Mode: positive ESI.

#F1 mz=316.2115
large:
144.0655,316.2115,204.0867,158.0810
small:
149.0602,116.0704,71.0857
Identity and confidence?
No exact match. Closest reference: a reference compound, CCCCCC(CC)NC(CCCC(=O)O)C(=O)O ([M+H]+ 274.2013), shifted by +42.0106 (+C2H2O). (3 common, 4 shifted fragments) So [M+H]+ of C16H29NO5. The scaffold is a hypothesis. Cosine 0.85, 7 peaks. Eluted at 4.1 min.
Peak formulas, by exact mass: 316.2115 C16H30NO5+ precursor; 204.0867 C8H14NO5+; 158.0810 C7H12NO3+; 144.0655 C6H10NO3+; 116.0704 C5H10NO2+; 71.0857 C5H11+

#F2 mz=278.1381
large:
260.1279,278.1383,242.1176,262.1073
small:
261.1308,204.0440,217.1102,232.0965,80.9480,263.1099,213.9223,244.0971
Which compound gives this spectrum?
Ion formula probably C15H20NO4+. Confidence 0.62. Eluted at 4.1 min.
Peak formulas, by exact mass: 278.1383 C15H20NO4+ precursor; 262.1073 C14H16NO4+ (CH4 lost); 260.1279 C15H18NO3+ (H2O lost); 244.0971 C14H14NO3+ (CH6O lost); 242.1176 C15H16NO2+ (2 H2O lost); 232.0965 C13H14NO3+ (C2H6O lost)

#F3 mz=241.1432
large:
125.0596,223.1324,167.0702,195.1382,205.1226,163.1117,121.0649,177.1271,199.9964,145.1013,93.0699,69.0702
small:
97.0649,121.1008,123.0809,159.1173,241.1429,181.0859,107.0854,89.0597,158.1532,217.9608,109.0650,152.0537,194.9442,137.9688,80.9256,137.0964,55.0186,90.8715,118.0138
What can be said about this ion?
Likely formula C13H20O4 ([M+H]+, ion C13H21O4+). Confidence 0.93. Eluted at 4.1 min.
Peak formulas, by exact mass: 241.1429 C13H21O4+ precursor; 223.1324 C13H19O3+ (H2O lost); 205.1226 C13H17O2+ (2 H2O lost); 195.1382 C12H19O2+ (CH2O2 lost); 181.0859 C10H13O3+ (C3H8O lost); 177.1271 C12H17O+ (CH2O2 + H2O lost); 167.0702 C9H11O3+ (C4H10O lost); 163.1117 C11H15O+ (C2H6O3 lost); 159.1173 C12H15+ (CH6O4 lost); 145.1013 C11H13+ (C2H8O4 lost); 137.0964 C9H13O+; 125.0596 C7H9O2+; 123.0809 C8H11O+; 121.1008 C9H13+; 121.0649 C8H9O+; 109.0650 C7H9O+; 107.0854 C8H11+; 97.0649 C6H9O+; 93.0699 C7H9+; 89.0597 C4H9O2+; 69.0702 C5H9+; 55.0186 C3H3O+

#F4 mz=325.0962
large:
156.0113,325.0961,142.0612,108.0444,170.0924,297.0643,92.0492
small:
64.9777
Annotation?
Likely formula C13H16N4O4S ([M+H]+, ion C13H17N4O4S+). Likely class: Benzene and substituted derivatives. Confidence 1.00. Eluted at 4.1 min.
Possible structures for C13H16N4O4S [M+H]+ (probability): CCOc1nc(NS(=O)(=O)c2ccc(N)cc2)cc(OC)n1 (in silico) 0.09; CCOc1cc(NS(=O)(=O)c2ccc(N)cc2)nc(OC)n1 (in silico) 0.05; CCOc1cc(OC)nc(NS(=O)(=O)c2ccc(N)cc2)n1 (in silico) 0.03; something else 0.83
Peak formulas, by exact mass: 325.0961 C13H17N4O4S+ precursor; 297.0643 C11H13N4O4S+ (C2H4 lost); 170.0924 C7H12N3O2+; 156.0113 C6H6NO2S+; 142.0612 C5H8N3O2+; 108.0444 C6H6NO+; 92.0492 C6H6N+

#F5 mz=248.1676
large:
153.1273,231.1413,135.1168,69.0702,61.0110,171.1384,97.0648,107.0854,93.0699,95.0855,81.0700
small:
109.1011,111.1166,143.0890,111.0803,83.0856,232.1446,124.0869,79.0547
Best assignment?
The ion is C12H26NO2S+. Confidence 0.98. Eluted at 4.1 min.
Peak formulas, by exact mass: 231.1413 C12H23O2S+ (NH3 lost); 171.1384 C10H19O2+ (C2H7NS lost); 153.1273 C10H17O+ (C2H9NOS lost); 143.0890 C8H15S+; 135.1168 C10H15+; 111.1166 C8H15+; 111.0803 C7H11O+; 109.1011 C8H13+; 107.0854 C8H11+; 97.0648 C6H9O+; 95.0855 C7H11+; 93.0699 C7H9+; 83.0856 C6H11+; 81.0700 C6H9+; 79.0547 C6H7+; 69.0702 C5H9+; 61.0110 C2H5S+

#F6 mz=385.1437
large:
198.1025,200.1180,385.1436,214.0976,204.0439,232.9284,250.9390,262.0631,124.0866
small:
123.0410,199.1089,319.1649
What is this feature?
Likely formula C18H20N6O2S ([M+H]+, ion C18H21N6O2S+). Likely class: Benzene and substituted derivatives. Confidence 0.99. Eluted at 4.2 min.
Possible structures for C18H20N6O2S [M+H]+ (probability): Cc1cc(C)nc(Nc2ccc(S(=O)(=O)Nc3nc(C)cc(C)n3)cc2)n1 (in silico) 0.23; something else 0.77
Peak formulas, by exact mass: 385.1436 C18H21N6O2S+ precursor; 262.0631 C10H10N6OS+•; 214.0976 C12H12N3O+; 200.1180 C12H14N3+; 124.0866 C6H10N3+

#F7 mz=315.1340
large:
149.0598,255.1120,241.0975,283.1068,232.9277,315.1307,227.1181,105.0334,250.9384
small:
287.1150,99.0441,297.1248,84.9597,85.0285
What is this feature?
Likely formula C17H18N2O4 ([M+H]+, ion C17H19N2O4+). Confidence 0.71. Eluted at 4.2 min.
Peak formulas, by exact mass: 315.1307 C17H19N2O4+ precursor; 283.1068 C16H15N2O3+ (CH4O lost); 255.1120 C15H15N2O2+ (C2H4O2 lost); 241.0975 C14H13N2O2+ (C3H6O2 lost); 227.1181 C14H15N2O+ (C3H4O3 lost); 149.0598 C9H9O2+; 105.0334 C7H5O+; 99.0441 C5H7O2+; 85.0285 C4H5O2+

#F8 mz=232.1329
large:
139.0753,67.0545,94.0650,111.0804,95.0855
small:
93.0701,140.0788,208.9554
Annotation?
Likely formula C14H17NO2 ([M+H]+, ion C14H18NO2+). Likely class: Benzene and substituted derivatives. Confidence 0.93. Eluted at 4.2 min.
Possible structures for C14H17NO2 [M+H]+ (probability): 6-ethyl-N-phenyl-3,4-dihydro-2H-pyran-5-carboxamide, CCC1=C(C(=O)Nc2ccccc2)CCCO1 0.13; O=C(CC1CCCCC1=O)Nc1ccccc1 (in silico) 0.10; something else 0.77
Peak formulas, by exact mass: 139.0753 C8H11O2+ (C6H7N lost); 111.0804 C7H11O+; 95.0855 C7H11+; 94.0650 C6H8N+; 93.0701 C7H9+; 67.0545 C5H7+

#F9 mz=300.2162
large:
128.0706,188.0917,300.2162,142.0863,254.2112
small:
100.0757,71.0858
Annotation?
Likely formula C16H29NO4 ([M+H]+, ion C16H30NO4+). Likely class: Carboxylic acids and derivatives. Confidence 0.99. Eluted at 4.2 min.
Possible structures for C16H29NO4 [M+H]+ (probability): 4-(2-ethylhexoxy)-4-oxo-2-pyrrolidin-1-ylbutanoic acid, CCCCC(CC)COC(=O)CC(C(=O)O)N1CCCC1 0.22; CCCCC(CC)COC(=O)CCN1CCCC1C(=O)O (in silico) 0.08; something else 0.70
Peak formulas, by exact mass: 300.2162 C16H30NO4+ precursor; 254.2112 C15H28NO2+ (CH2O2 lost); 188.0917 C8H14NO4+; 142.0863 C7H12NO2+; 128.0706 C6H10NO2+; 100.0757 C5H10NO+; 71.0858 C5H11+

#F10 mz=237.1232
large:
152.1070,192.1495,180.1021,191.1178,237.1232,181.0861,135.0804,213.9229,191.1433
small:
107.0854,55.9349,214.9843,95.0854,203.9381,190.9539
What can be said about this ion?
Likely formula C12H16N2O3 ([M+H]+, ion C12H17N2O3+). Likely class: Carboxylic acids and derivatives. Confidence 0.97. Eluted at 4.2 min.
Possible structures for C12H16N2O3 [M+H]+ (probability): CCCCc1ccc(C(=O)NCC(=O)O)nc1 (in silico) 0.22; something else 0.78
Peak formulas, by exact mass: 237.1232 C12H17N2O3+ precursor; 191.1178 C11H15N2O+ (CH2O2 lost); 181.0861 C10H13O3+ (C2H4N2 lost); 180.1021 C10H14NO2+ (C2H3NO lost); 152.1070 C9H14NO+ (C3H3NO2 lost); 135.0804 C9H11O+; 107.0854 C8H11+; 95.0854 C7H11+

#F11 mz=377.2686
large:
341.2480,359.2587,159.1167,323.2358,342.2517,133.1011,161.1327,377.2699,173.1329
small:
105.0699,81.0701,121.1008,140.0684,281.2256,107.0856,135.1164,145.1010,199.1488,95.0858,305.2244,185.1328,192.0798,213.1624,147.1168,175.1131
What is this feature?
Level 3: related to the [M+H]+ ion of Carda-5,20(22)-dienolide, 3,14-dihydroxy-, (3beta,9xi)-, CC12CCC(O)CC1=CCC1C2CCC2(C)C(C3=CC(=O)OC3)CCC12O, with +H4 (+4.0313 Da). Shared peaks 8, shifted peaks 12. Ion C23H37O4+, neutral C23H36O4. The scaffold is a hypothesis. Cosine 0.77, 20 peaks. Eluted at 4.3 min.
Peak formulas, by exact mass: 377.2699 C23H37O4+ precursor; 359.2587 C23H35O3+ (H2O lost); 341.2480 C23H33O2+ (2 H2O lost); 323.2358 C23H31O+ (3 H2O lost); 281.2256 C21H29+ (C2H8O4 lost); 199.1488 C15H19+; 185.1328 C14H17+; 173.1329 C13H17+; 161.1327 C12H17+; 159.1167 C12H15+; 147.1168 C11H15+; 145.1010 C11H13+; 135.1164 C10H15+; 133.1011 C10H13+; 121.1008 C9H13+; 107.0856 C8H11+; 105.0699 C8H9+; 95.0858 C7H11+; 81.0701 C6H9+

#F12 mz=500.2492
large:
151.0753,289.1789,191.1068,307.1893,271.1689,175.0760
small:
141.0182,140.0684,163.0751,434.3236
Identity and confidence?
Likely formula C24H34O10 ([M+NH4]+, ion C24H38NO10+). Confidence 0.96. Eluted at 4.3 min.
Peak formulas, by exact mass: 307.1893 C18H27O4+; 289.1789 C18H25O3+; 271.1689 C18H23O2+; 191.1068 C12H15O2+; 175.0760 C11H11O2+; 163.0751 C10H11O2+; 151.0753 C9H11O2+; 141.0182 C6H5O4+

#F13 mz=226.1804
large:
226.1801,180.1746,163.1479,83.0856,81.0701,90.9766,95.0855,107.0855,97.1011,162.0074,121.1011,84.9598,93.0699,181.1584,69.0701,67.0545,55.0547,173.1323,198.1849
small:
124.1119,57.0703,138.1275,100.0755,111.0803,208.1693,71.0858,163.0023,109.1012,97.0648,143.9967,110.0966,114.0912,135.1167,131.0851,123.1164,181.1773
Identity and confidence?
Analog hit: FA 13:1;O2 | [M+H-H2O]+ | delta -0.9840 | +HN -O. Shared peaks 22, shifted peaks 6. That gives C13H24NO2+. The link is tentative. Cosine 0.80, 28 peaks. Eluted at 4.3 min.
Peak formulas, by exact mass: 226.1801 C13H24NO2+ precursor; 181.1584 C12H21O+ (CH3NO lost); 180.1746 C12H22N+ (CH2O2 lost); 163.1479 C12H19+ (CH5NO2 lost); 138.1275 C9H16N+ (C4H8O2 lost); 135.1167 C10H15+ (C3H9NO2 lost); 124.1119 C8H14N+; 123.1164 C9H15+; 121.1011 C9H13+; 114.0912 C6H12NO+; 111.0803 C7H11O+; 110.0966 C7H12N+; 109.1012 C8H13+; 107.0855 C8H11+; 100.0755 C5H10NO+; 97.1011 C7H13+; 97.0648 C6H9O+; 95.0855 C7H11+; 93.0699 C7H9+; 83.0856 C6H11+; 81.0701 C6H9+; 71.0858 C5H11+; 69.0701 C5H9+; 67.0545 C5H7+; 57.0703 C4H9+; 55.0547 C4H7+

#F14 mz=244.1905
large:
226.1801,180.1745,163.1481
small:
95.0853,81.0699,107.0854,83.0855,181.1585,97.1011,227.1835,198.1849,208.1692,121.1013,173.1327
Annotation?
Likely formula C13H25NO3 ([M+H]+, ion C13H26NO3+). Likely class: Fatty Acyls. Confidence 0.99. Eluted at 4.3 min.
Possible structures for C13H25NO3 [M+H]+ (probability): 13-amino-13-oxotridecanoic acid, NC(=O)CCCCCCCCCCCC(=O)O (in silico) 0.21; something else 0.79
Peak formulas, by exact mass: 226.1801 C13H24NO2+ (H2O lost); 208.1692 C13H22NO+ (2 H2O lost); 198.1849 C12H24NO+ (CH2O2 lost); 181.1585 C12H21O+ (CH5NO2 lost); 180.1745 C12H22N+ (CH2O2 + H2O lost); 173.1327 C13H17+ (H9NO3 lost); 163.1481 C12H19+ (CH7NO3 lost); 121.1013 C9H13+; 107.0854 C8H11+; 97.1011 C7H13+; 95.0853 C7H11+; 83.0855 C6H11+; 81.0699 C6H9+

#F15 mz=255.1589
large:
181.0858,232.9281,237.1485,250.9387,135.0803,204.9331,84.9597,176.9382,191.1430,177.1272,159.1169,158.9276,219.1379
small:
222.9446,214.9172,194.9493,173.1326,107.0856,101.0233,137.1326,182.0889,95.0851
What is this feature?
Likely formula C14H22O4 ([M+H]+, ion C14H23O4+). Confidence 0.97. Eluted at 4.4 min.
Peak formulas, by exact mass: 237.1485 C14H21O3+ (H2O lost); 219.1379 C14H19O2+ (2 H2O lost); 191.1430 C13H19O+ (CH2O2 + H2O lost); 181.0858 C10H13O3+ (C4H10O lost); 177.1272 C12H17O+ (C2H6O3 lost); 173.1326 C13H17+ (CH6O4 lost); 159.1169 C12H15+ (C2H8O4 lost); 137.1326 C10H17+; 135.0803 C9H11O+; 107.0856 C8H11+; 101.0233 C4H5O3+; 95.0851 C7H11+

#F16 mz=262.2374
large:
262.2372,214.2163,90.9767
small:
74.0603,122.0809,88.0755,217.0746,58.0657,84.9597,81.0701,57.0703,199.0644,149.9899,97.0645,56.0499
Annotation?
The ion is C14H32NO3+. Likely class: Organonitrogen compounds. Confidence 0.94. Eluted at 4.4 min.
Possible structures for C14H32NO3 [M]+ (probability): CCCCCCCCCC[N+](O)(CCO)CCO (in silico) 0.15; something else 0.85
Peak formulas, by exact mass: 262.2372 C14H32NO3+ precursor; 214.2163 C13H28NO+ (CH4O2 lost); 122.0809 C4H12NO3+; 97.0645 C6H9O+; 88.0755 C4H10NO+; 81.0701 C6H9+; 74.0603 C3H8NO+; 58.0657 C3H8N+; 57.0703 C4H9+; 56.0499 C3H6N+

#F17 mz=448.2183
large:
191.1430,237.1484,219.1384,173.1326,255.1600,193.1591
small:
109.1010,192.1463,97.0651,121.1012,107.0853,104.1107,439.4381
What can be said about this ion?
Likely formula C20H30O10 ([M+NH4]+, ion C20H34NO10+). Confidence 0.98. Eluted at 4.5 min.
Peak formulas, by exact mass: 255.1600 C14H23O4+; 237.1484 C14H21O3+; 219.1384 C14H19O2+; 193.1591 C13H21O+; 191.1430 C13H19O+; 173.1326 C13H17+; 121.1012 C9H13+; 109.1010 C8H13+; 107.0853 C8H11+; 97.0651 C6H9O+

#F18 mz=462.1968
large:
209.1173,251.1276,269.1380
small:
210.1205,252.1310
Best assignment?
Likely formula C20H28O11 ([M+NH4]+, ion C20H32NO11+). Confidence 0.99. Eluted at 4.5 min.
Peak formulas, by exact mass: 269.1380 C14H21O5+; 251.1276 C14H19O4+; 209.1173 C12H17O3+
